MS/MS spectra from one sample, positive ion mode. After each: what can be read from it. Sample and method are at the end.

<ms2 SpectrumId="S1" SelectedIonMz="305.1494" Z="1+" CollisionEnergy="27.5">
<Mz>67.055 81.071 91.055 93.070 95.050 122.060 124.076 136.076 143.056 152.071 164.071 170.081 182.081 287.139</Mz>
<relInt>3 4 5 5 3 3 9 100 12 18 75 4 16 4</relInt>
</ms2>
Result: Ion formula C16H21N2O4+; adduct and structure open. Class: Pyridines and derivatives. Confidence 1.00.
Assigned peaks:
81.071: C6H9+
91.055: C7H7+
93.070: C7H9+
124.076: C7H10NO+
136.076: C8H10NO+
152.071: C8H10NO2+
164.071: C9H10NO2+
170.081: C8H12NO3+
182.081: C9H12NO3+
287.139: C16H19N2O3+ (H2O lost)

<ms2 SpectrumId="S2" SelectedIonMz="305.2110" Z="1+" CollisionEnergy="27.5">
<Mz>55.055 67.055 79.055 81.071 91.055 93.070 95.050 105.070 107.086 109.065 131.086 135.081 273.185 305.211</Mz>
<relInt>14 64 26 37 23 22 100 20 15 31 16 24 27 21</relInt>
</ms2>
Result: Ion formula C19H29O3+; adduct and structure open. Confidence 1.00.
Assigned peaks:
55.055: C4H7+
67.055: C5H7+
79.055: C6H7+
81.071: C6H9+
91.055: C7H7+
93.070: C7H9+
95.050: C6H7O+
105.070: C8H9+
107.086: C8H11+
109.065: C7H9O+
131.086: C10H11+
135.081: C9H11O+
273.185: C18H25O2+ (CH4O lost)
305.211: precursor

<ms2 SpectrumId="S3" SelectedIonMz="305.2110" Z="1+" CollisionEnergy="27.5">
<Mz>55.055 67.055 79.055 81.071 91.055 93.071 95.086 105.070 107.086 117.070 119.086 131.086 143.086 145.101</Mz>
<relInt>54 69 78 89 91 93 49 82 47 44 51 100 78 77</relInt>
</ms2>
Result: Ion formula C19H29O3+; adduct and structure open. Confidence 1.00.
Assigned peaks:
55.055: C4H7+
67.055: C5H7+
79.055: C6H7+
81.071: C6H9+
91.055: C7H7+
93.071: C7H9+
95.086: C7H11+
105.070: C8H9+
107.086: C8H11+
117.070: C9H9+
119.086: C9H11+
131.086: C10H11+
143.086: C11H11+
145.101: C11H13+

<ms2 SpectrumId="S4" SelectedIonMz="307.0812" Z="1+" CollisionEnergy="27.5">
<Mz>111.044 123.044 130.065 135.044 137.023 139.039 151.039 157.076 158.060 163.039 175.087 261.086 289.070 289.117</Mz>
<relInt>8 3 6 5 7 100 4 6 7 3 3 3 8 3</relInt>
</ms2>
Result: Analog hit: teadenol A | C=C1C=C(C(=O)O)OC2Cc3c(O)cc(O)cc3OC12 | [M+H]+ | delta +30.0106 | +CH2O. So [M+H]+ of C15H14O7. The link is tentative. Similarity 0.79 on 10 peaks.
Assigned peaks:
111.044: C6H7O2+
123.044: C7H7O2+
135.044: C8H7O2+
139.039: C7H7O3+
151.039: C8H7O3+
163.039: C9H7O3+
289.070: C15H13O6+ (H2O lost)

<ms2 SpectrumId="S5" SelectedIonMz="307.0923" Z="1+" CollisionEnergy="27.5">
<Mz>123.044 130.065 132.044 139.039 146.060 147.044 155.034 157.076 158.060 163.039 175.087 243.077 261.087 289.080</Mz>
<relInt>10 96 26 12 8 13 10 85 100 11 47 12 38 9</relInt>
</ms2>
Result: Likely formula C14H14N2O6 ([M+H]+, ion C14H15N2O6+). Confidence 0.95.
Assigned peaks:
123.044: C7H7O2+
130.065: C9H8N+
132.044: C8H6NO+
139.039: C7H7O3+
146.060: C9H8NO+
147.044: C9H7O2+
155.034: C7H7O4+
157.076: C10H9N2+
158.060: C10H8NO+
163.039: C9H7O3+
175.087: C10H11N2O+
243.077: C13H11N2O3+ (CH2O2 + H2O lost)
261.087: C13H13N2O4+ (CH2O2 lost)

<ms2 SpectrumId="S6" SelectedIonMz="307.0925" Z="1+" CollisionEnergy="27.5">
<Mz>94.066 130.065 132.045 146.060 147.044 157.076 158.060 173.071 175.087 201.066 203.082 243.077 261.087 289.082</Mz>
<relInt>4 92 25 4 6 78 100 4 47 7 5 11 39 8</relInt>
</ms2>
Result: Likely formula C14H14N2O6 ([M+H]+, ion C14H15N2O6+). Confidence 0.98.
Assigned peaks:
130.065: C9H8N+
132.045: C8H6NO+
146.060: C9H8NO+
147.044: C9H7O2+
157.076: C10H9N2+
158.060: C10H8NO+
175.087: C10H11N2O+
201.066: C11H9N2O2+
203.082: C11H11N2O2+
243.077: C13H11N2O3+ (CH2O2 + H2O lost)
261.087: C13H13N2O4+ (CH2O2 lost)
289.082: C14H13N2O5+ (H2O lost)

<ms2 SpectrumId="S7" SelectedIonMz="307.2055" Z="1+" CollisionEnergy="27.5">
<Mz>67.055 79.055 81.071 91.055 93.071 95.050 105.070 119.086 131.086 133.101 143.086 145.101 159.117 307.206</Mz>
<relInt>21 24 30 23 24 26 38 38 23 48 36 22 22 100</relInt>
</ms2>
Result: Best ion formula, uncertain: C22H27O+. Confidence 0.81.
Assigned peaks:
67.055: C5H7+
79.055: C6H7+
81.071: C6H9+
91.055: C7H7+
93.071: C7H9+
95.050: C6H7O+
105.070: C8H9+
119.086: C9H11+
131.086: C10H11+
133.101: C10H13+
143.086: C11H11+
145.101: C11H13+
159.117: C12H15+
307.206: precursor

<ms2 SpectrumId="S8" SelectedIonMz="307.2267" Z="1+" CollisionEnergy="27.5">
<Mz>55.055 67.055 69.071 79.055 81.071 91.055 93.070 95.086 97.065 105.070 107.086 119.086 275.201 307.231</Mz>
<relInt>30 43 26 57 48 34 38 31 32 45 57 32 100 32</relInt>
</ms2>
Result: Ion formula C19H31O3+; adduct and structure open. Confidence 1.00.
Assigned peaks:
55.055: C4H7+
67.055: C5H7+
69.071: C5H9+
79.055: C6H7+
81.071: C6H9+
91.055: C7H7+
93.070: C7H9+
95.086: C7H11+
97.065: C6H9O+
105.070: C8H9+
107.086: C8H11+
119.086: C9H11+
275.201: C18H27O2+ (CH4O lost)
307.231: precursor

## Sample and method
Species named by the depositors: Wisteria sinensis
Acquired on: Q Exactive
Study: Reference metabolome of Wisteria sinensis, several tissues, redundant spectra removed
